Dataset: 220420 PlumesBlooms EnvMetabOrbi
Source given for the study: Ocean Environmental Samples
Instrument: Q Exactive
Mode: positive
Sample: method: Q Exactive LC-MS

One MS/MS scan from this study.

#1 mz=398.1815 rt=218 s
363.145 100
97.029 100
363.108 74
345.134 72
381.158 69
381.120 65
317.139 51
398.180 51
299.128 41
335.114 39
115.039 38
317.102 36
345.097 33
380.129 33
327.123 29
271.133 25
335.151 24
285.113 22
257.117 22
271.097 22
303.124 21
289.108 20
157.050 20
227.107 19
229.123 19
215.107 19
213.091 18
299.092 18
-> Likely formula C19H24O8 ([M+NH4]+, ion C19H28NO8+).
Peaks: 398.180 = precursor | 363.145 = C19H23O7+ loss of H2O + NH3 | 345.134 = C19H21O6+ loss of 2 H2O + NH3 | 335.114 = C17H19O7+ loss of C2H9NO | 327.123 = C19H19O5+ loss of H9NO3 | 317.139 = C18H21O5+ loss of CH7NO3 | 317.102 = C17H17O6+ loss of C2H11NO2 | 303.124 = C17H19O5+ loss of C2H9NO3 | 299.128 = C18H19O4+ loss of CH9NO4 | 299.092 = C17H15O5+ loss of C2H13NO3 | 289.108 = C16H17O5+ | 285.113 = C17H17O4+ | 271.133 = C17H19O3+ | 271.097 = C16H15O4+ | 257.117 = C16H17O3+ | 229.123 = C15H17O2+ | 215.107 = C14H15O2+ | 213.091 = C14H13O2+ | 157.050 = C7H9O4+ | 115.039 = C5H7O3+ | 97.029 = C5H5O2+
